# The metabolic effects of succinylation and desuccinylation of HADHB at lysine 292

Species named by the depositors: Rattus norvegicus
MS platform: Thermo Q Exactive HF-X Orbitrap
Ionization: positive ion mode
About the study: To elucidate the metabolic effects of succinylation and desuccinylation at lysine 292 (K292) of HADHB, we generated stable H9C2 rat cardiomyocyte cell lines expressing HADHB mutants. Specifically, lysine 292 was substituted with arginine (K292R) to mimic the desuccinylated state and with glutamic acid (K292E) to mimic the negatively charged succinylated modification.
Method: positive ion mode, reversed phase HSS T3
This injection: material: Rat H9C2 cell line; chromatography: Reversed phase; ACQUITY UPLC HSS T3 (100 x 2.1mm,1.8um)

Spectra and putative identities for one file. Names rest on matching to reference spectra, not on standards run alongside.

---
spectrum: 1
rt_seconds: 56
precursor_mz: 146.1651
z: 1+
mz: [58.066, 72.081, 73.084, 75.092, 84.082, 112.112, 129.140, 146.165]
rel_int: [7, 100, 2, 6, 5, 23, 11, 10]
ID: C7H19N3, seen as [M+H]+. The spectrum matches spermidine, NCCCCNCCCN (MSI level 2).
Assigned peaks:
146.165 precursor
129.140 C7H17N2+ (loss of NH3)
75.092 C3H11N2+ (loss of C4H9N)
72.081 C4H10N+ (piece *CCCCN)
58.066 C3H8N+ (loss of C4H12N2)

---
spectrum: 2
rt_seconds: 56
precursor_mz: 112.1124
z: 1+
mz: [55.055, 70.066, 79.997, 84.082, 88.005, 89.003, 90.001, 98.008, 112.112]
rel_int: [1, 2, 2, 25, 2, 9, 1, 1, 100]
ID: The ion is C7H14N+.
Assigned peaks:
112.112 precursor
84.082 C5H10N+ (loss of C2H4)
70.066 C4H8N+ (loss of C3H6)

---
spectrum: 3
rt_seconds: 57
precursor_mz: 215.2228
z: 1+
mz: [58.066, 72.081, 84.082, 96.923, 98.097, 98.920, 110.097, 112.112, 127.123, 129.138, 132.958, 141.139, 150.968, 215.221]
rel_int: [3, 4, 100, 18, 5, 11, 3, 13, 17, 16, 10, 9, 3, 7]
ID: Ion C11H27N4+, likely [M+H]+ of C11H26N4; structure open.
Assigned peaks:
215.221 precursor
141.139 C8H17N2+ (loss of C3H10N2)
129.138 C7H17N2+ (loss of C4H10N2)
127.123 C7H15N2+ (loss of C4H12N2)
112.112 C7H14N+ (loss of C4H13N3)
98.097 C6H12N+ (loss of C5H15N3)
84.082 C5H10N+ (loss of C6H17N3)
72.081 C4H10N+ (loss of C7H17N3)
Possible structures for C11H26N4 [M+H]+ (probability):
C=NCCCNCCCCNCCCN: 23%
1,4,8,12-tetrazacyclopentadecane, C1CNCCCNCCNCCCNC1: 6%
1,4,7,11-tetrazacyclopentadecane, C1CCNCCNCCNCCCNC1: 4%
something else: 67%

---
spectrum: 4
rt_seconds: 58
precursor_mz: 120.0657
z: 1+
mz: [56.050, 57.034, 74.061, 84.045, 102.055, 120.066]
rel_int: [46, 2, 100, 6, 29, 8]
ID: Ion C4H10NO3+, likely [M+H]+ of C4H9NO3; structure open.
Assigned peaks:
120.066 precursor
102.055 C4H8NO2+ (loss of H2O)
84.045 C4H6NO+ (loss of 2 H2O)
74.061 C3H8NO+ (loss of CH2O2)
56.050 C3H6N+ (loss of CH2O2 + H2O)
Possible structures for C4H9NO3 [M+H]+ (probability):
threonine, CC(O)C(N)C(=O)O: 16%
something else: 84%

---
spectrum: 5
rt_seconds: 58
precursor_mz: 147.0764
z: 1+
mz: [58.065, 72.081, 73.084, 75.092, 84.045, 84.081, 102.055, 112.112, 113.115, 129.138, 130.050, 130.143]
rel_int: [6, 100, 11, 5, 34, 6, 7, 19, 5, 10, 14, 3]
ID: The ion is C5H11N2O3+.
Assigned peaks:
130.050 C5H8NO3+ (loss of NH3)
102.055 C4H8NO2+ (loss of CH3NO)
84.045 C4H6NO+ (loss of CH5NO2)
75.092 C3H11N2+ (loss of C2O3)
72.081 C4H10N+ (loss of CHNO3)
58.065 C3H8N+ (loss of C2H3NO3)
Possible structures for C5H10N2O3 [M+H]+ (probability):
Glutamine, NC(=O)CCC(N)C(=O)O: 30%
2-(3-aminopropylamino)-2-oxoacetic acid, NCCCNC(=O)C(=O)O (in silico): 5%
something else: 65%

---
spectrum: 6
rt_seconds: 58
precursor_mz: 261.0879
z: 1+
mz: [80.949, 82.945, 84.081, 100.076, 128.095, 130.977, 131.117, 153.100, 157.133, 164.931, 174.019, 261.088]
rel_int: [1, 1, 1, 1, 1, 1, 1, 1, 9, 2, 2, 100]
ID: Best structure, with high confidence: 4-(2-Hydroxyethyl)-1-piperazineethanesulfonic acid, O=S(=O)(O)CCN1CCN(CCO)CC1 (C8H18N2O4S, [M+Na]+).
Assigned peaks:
261.088 precursor
174.019 C4H9NNaO3S+ (loss of C4H9NO)
157.133 C8H17N2O+ (piece *CCN1CCN(CCO)CC1)
153.100 C6H14N2NaO+ (loss of C2H4O3S)
131.117 C6H15N2O+ (piece *N1CCN(CCO)CC1)
130.977 C2H4NaO3S+ (loss of C6H14N2O)
100.076 C5H10NO+ (loss of C3H8NNaO3S)
84.081 C5H10N+ (loss of C3H8NNaO4S)
Possible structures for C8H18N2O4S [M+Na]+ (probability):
4-(2-Hydroxyethyl)-1-piperazineethanesulfonic acid, O=S(=O)(O)CCN1CCN(CCO)CC1: 96%
something else: 4%

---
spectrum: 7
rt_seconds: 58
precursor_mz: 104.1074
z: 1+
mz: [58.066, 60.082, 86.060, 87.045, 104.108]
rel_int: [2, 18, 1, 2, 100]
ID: Best structure, with high confidence: Choline, C[N+](C)(C)CCO (C5H14NO, [M]+).
Assigned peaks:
104.108 precursor
60.082 C3H10N+ protonated trimethylamine
58.066 C3H8N+ dimethyliminium
Possible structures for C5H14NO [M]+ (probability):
Choline, C[N+](C)(C)CCO: 92%
something else: 8%

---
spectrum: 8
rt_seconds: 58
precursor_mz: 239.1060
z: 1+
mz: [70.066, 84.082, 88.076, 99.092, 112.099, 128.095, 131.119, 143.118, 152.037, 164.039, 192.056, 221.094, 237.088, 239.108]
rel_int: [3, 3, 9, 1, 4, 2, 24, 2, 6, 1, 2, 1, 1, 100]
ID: Level 2: 4-(2-Hydroxyethyl)-1-piperazineethanesulfonic acid | C8H18N2O4S | [M+H]+ | O=S(=O)([O-])CCN1CC[NH+](CCO)CC1.
Assigned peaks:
239.108 precursor
164.039 C5H10NO3S+ (loss of C3H9NO)
152.037 C4H10NO3S+ (loss of C4H9NO)
143.118 C7H15N2O+ (loss of CH4O3S)
131.119 C6H15N2O+ (loss of C2H4O3S)
99.092 C5H11N2+ (loss of C3H8O4S)
88.076 C4H10NO+ (loss of C4H9NO3S)
84.082 C5H10N+ (loss of C3H9NO4S)
70.066 C4H8N+ (loss of C4H11NO4S)

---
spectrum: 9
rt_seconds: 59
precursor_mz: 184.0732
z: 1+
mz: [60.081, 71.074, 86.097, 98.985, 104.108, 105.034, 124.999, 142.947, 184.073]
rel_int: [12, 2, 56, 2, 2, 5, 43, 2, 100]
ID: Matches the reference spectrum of Phosphocholine. Formula C5H15NO4P, ion [M]+, structure C[N+](C)(C)CCOP(=O)(O)O.
Assigned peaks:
184.073 precursor
124.999 C2H6O4P+ (loss of C3H9N)
104.108 C5H14NO+ choline
98.985 H4O4P+ (loss of C5H11N)
86.097 C5H12N+ (loss of H3PO4)
60.081 C3H10N+ protonated trimethylamine

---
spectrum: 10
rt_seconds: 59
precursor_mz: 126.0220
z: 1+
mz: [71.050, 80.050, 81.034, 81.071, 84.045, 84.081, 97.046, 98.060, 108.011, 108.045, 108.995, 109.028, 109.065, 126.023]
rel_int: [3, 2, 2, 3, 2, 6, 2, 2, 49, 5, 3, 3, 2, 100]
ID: Best structure, with high confidence: Taurine, NCCS(=O)(=O)O (C2H7NO3S, [M+H]+). Likely class: Organic sulfonic acids and derivatives.
Assigned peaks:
126.023 precursor
108.995 C2H5O3S+ (loss of NH3)
108.011 C2H6NO2S+ (loss of H2O)
Possible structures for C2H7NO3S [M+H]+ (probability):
Taurine, NCCS(=O)(=O)O: 92%
something else: 8%

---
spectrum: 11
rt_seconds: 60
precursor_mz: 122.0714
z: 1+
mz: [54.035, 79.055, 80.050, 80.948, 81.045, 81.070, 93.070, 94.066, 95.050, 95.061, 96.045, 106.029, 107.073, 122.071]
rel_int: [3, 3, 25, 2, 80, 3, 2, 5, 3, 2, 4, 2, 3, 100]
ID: The ion is C6H8N3+.
Assigned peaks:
122.071 precursor
81.045 C4H5N2+ (loss of C2H3N)
80.050 C5H6N+ (loss of CH2N2)
54.035 C3H4N+ (loss of C3H4N2)

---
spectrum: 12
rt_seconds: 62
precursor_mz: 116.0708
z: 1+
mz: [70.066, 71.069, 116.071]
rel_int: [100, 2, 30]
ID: The ion is C5H10NO2+. Possibly formed in the source.
Assigned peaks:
116.071 precursor
70.066 C4H8N+ (loss of CH2O2)

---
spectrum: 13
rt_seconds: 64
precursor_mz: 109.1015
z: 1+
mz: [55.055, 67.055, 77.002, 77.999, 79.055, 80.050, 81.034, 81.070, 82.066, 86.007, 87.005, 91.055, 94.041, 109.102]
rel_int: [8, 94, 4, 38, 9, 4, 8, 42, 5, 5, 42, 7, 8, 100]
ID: The ion is C8H13+.
Assigned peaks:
109.102 precursor
81.070 C6H9+ (loss of C2H4)
79.055 C6H7+ (loss of C2H6)
67.055 C5H7+ (loss of C3H6)
55.055 C4H7+ (loss of C4H6)

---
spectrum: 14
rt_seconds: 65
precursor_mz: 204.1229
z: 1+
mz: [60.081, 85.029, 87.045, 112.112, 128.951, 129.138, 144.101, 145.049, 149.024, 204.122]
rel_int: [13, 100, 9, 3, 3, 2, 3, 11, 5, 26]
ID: Putatively Acetylcarnitine (C9H18NO4, [M]+): CC(=O)OC(CC(=O)O)C[N+](C)(C)C Shorthand CAR 2:0.
Assigned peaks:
204.122 precursor
145.049 C6H9O4+ (piece *CC(CC(=O)O)OC(C)=O)
85.029 C4H5O2+ acylcarnitine marker
60.081 C3H10N+ protonated trimethylamine

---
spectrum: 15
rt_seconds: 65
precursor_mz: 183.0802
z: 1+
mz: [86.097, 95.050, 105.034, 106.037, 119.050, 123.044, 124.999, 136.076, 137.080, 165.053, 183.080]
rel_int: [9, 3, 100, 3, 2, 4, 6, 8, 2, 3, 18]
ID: Best structure, with high confidence: Benzophenone, O=C(c1ccccc1)c1ccccc1 (C13H10O, [M+H]+).
Assigned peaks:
183.080 precursor
105.034 C7H5O+ benzoyl
Possible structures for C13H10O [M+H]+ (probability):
Benzophenone, O=C(c1ccccc1)c1ccccc1: 92%
something else: 8%

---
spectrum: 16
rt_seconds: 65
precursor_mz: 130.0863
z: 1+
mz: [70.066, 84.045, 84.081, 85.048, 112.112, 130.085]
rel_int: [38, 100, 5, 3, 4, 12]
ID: Ion C6H12NO2+, likely [M+H]+ of C6H11NO2; structure open.
Assigned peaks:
130.085 precursor
84.081 C5H10N+ (loss of CH2O2)
84.045 C4H6NO+ (loss of C2H6O)
70.066 C4H8N+ (loss of C2H4O2)

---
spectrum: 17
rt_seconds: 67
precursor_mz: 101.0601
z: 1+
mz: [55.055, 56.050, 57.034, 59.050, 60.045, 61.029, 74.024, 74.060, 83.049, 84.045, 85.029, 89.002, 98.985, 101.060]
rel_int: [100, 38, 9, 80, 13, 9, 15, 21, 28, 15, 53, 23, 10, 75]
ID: Ion C5H9O2+, likely [M+H]+ of C5H8O2; structure open.
Assigned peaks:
101.060 precursor
85.029 C4H5O2+ (loss of CH4)
83.049 C5H7O+ (loss of H2O)
61.029 C2H5O2+ (loss of C3H4)
59.050 C3H7O+ (loss of C2H2O)
57.034 C3H5O+ (loss of C2H4O)
55.055 C4H7+ (loss of CH2O2)
Possible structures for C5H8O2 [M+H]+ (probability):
5-valerolactone, O=C1CCCCO1: 45%
4-pentenoic acid, C=CCCC(=O)O: 5%
Gamma-Valerolactone, CC1CCC(=O)O1: 5%
Glutaraldehyde, O=CCCCC=O: 3%
something else: 42%

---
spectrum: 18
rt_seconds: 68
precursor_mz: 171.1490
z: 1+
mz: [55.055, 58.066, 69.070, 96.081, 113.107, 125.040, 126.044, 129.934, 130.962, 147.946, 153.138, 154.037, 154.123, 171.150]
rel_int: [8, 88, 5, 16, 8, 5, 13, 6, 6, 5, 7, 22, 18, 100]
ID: Ion C9H19N2O+, likely [M+H]+ of C9H18N2O; structure open.
Assigned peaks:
171.150 precursor
154.123 C9H16NO+ (loss of NH3)
153.138 C9H17N2+ (loss of H2O)
113.107 C6H13N2+ (loss of C3H6O)
96.081 C6H10N+ (loss of C3H9NO)
69.070 C5H9+ (loss of C4H10N2O)
58.066 C3H8N+ (loss of C6H11NO)
55.055 C4H7+ (loss of C5H12N2O)
Possible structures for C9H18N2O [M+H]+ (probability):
CC1(C)CC(=NO)CC(C)(C)N1: 38%
something else: 62%

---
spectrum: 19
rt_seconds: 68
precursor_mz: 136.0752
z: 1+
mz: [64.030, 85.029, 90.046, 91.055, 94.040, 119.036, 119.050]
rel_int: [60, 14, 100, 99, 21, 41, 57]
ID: The ion is C8H10NO+. Possibly formed in the source.
Assigned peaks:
119.050 C8H7O+ (loss of NH3)
91.055 C7H7+ (loss of CH3NO)
90.046 C7H6+•
64.030 C5H4+•

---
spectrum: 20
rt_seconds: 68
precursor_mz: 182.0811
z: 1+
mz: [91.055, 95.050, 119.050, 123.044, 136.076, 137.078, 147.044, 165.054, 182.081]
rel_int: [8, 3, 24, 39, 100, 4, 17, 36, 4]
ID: Neutral formula C9H11NO3 ([M+H]+); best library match Tyrosine, SMILES NC(Cc1ccc(O)cc1)C(=O)O.
Assigned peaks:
182.081 precursor
147.044 C9H7O2+ (loss of H2O + NH3)
136.076 C8H10NO+ (loss of CH2O2)
123.044 C7H7O2+ (loss of C2H5NO)
119.050 C8H7O+ (loss of CH5NO2)
95.050 C6H7O+ (loss of C3H5NO2)
91.055 C7H7+ (loss of C2H5NO3)

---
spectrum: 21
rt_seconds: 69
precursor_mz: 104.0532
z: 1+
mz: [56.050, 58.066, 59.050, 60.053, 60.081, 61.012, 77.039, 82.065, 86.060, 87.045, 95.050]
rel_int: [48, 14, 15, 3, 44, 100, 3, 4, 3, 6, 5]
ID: The ion is C4H10NS+. Possibly formed in the source.
Assigned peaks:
61.012 C2H5S+ (loss of C2H5N)
60.081 C3H10N+ (loss of CS)
58.066 C3H8N+ (loss of CH2S)
56.050 C3H6N+ (loss of CH4S)

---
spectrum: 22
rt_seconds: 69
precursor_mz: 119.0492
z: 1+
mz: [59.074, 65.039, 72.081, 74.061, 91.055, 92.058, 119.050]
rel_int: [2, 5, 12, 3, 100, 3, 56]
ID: The ion is C8H7O+.
Assigned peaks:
119.050 precursor
91.055 C7H7+ (loss of CO)
65.039 C5H5+ (loss of C3H2O)
Possible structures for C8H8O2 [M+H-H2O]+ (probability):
Phenylacetic acid, O=C(O)Cc1ccccc1: 30%
something else: 70%

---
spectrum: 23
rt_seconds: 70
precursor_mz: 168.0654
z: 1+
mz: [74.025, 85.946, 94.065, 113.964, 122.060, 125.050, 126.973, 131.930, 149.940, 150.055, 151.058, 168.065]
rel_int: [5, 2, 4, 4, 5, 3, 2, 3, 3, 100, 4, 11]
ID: The ion is C8H10NO3+. Another ion of the same compound would help confirm this.
Assigned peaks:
168.065 precursor
150.055 C8H8NO2+ (loss of H2O)
122.060 C7H8NO+ (loss of CH2O2)
94.065 C6H8N+ (loss of C2H2O3)
74.025 C2H4NO2+ (loss of C6H6O)

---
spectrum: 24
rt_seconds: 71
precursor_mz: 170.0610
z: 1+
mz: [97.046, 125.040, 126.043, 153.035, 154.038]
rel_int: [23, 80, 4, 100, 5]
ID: The ion is C8H9FNO2+.
Assigned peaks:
153.035 C8H6FO2+ (loss of NH3)
125.040 C7H6FO+ (loss of CH3NO)
97.046 C6H6F+ (loss of C2H3NO2)

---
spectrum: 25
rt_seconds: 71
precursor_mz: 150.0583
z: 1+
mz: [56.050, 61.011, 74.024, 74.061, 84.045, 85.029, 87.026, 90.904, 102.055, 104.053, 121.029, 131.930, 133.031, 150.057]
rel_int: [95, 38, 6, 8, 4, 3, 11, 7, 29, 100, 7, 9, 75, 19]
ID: Neutral formula C5H11NO2S ([M+H]+); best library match Methionine, SMILES C(CC(N)C(=O)O)SC.
Assigned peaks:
133.031 C5H9O2S+ (loss of NH3)
104.053 C4H10NS+ (loss of CH2O2)
102.055 C4H8NO2+ (loss of CH4S)
87.026 C4H7S+ (loss of CH5NO2)
85.029 C4H5O2+ (loss of CH7NS)
84.045 C4H6NO+ (loss of CH6OS)
74.061 C3H8NO+ (loss of C2H4OS)
74.024 C2H4NO2+ (loss of C3H8S)
61.011 C2H5S+ (loss of C3H7NO2)
56.050 C3H6N+ (loss of C2H6O2S)

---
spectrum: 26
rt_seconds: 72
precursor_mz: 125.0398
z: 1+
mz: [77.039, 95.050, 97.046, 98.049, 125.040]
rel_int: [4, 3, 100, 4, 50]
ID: The ion is C7H6FO+. Possibly formed in the source.
Assigned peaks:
125.040 precursor
97.046 C6H6F+ (loss of CO)

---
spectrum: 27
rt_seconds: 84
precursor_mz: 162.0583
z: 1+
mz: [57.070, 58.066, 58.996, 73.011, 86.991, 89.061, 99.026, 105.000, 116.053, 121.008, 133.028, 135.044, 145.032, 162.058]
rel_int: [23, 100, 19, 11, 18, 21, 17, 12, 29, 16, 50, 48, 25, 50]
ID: Ion C6H12NO2S+, likely [M+H]+ of C6H11NO2S; structure open.
Assigned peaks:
162.058 precursor
145.032 C6H9O2S+ (loss of NH3)
116.053 C5H10NS+ (loss of CH2O2)
105.000 C3H5O2S+ (loss of C3H7N)
99.026 C5H7S+ (loss of CH5NO2)
89.061 C4H9O2+ (loss of C2H3NS)
86.991 C3H3OS+ (loss of C3H9NO)
73.011 C3H5S+ (loss of C3H7NO2)
58.996 C2H3S+ (loss of C4H9NO2)
58.066 C3H8N+ (loss of C3H4O2S)
57.070 C4H9+ (loss of C2H3NO2S)
Possible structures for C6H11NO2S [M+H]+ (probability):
CC1(C)NC(C(=O)O)CS1: 24%
2-ethyl-1,3-thiazolidine-4-carboxylic acid, CCC1NC(C(=O)O)CS1: 17%
something else: 59%

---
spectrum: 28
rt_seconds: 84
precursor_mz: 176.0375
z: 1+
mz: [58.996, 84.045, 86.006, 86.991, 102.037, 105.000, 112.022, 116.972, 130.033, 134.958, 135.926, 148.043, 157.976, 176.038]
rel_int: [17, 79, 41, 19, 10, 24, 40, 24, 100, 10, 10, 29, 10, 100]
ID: The ion is C6H10NO3S+.
Assigned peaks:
176.038 precursor
148.043 C5H10NO2S+ (loss of CO)
130.033 C5H8NOS+ (loss of CH2O2)
112.022 C5H6NS+ (loss of CH2O2 + H2O)
105.000 C3H5O2S+ (loss of C3H5NO)
102.037 C4H8NS+ (loss of C2H2O3)
86.991 C3H3OS+ (loss of C3H7NO2)
86.006 C3H4NS+ (loss of C3H6O3)
84.045 C4H6NO+ (loss of C2H4O2S)
58.996 C2H3S+ (loss of C4H7NO3)
Possible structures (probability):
2-acetyl-1,3-thiazolidine-4-carboxylic acid, CC(=O)C1NC(C(=O)O)CS1 as [M+H]+: 35%
2-(1,2-dihydroxyethyl)-1,3-thiazolidine-4-carboxylic acid, O=C(O)C1CSC(C(O)CO)N1 as [M+H-H2O]+: 4%
O=CCC1NC(C(=O)O)CS1 as [M+H]+ (in silico): 3%
something else: 58%

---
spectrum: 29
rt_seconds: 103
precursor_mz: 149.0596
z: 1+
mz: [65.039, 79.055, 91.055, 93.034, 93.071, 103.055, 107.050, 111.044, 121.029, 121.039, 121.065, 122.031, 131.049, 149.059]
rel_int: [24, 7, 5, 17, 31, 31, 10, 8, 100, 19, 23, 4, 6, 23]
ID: The ion is C9H9O2+.
Assigned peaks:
149.059 precursor
131.049 C9H7O+ (loss of H2O)
121.065 C8H9O+ (loss of CO)
121.029 C7H5O2+ (loss of C2H4)
111.044 C6H7O2+ (loss of C3H2)
107.050 C7H7O+ (loss of C2H2O)
103.055 C8H7+ (loss of CH2O2)
93.071 C7H9+ (loss of C2O2)
93.034 C6H5O+ (loss of C3H4O)
91.055 C7H7+ (loss of C2H2O2)
79.055 C6H7+ (loss of C3H2O2)
65.039 C5H5+ (loss of C4H4O2)

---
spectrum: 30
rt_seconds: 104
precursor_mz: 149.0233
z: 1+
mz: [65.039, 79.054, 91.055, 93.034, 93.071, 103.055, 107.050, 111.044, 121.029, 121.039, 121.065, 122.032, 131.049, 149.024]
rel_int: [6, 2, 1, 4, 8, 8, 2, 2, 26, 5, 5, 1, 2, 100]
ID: The ion is C8H5O3+.
Assigned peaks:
149.024 precursor
121.029 C7H5O2+ (loss of CO)
93.034 C6H5O+ (loss of C2O2)
65.039 C5H5+ (loss of C3O3)
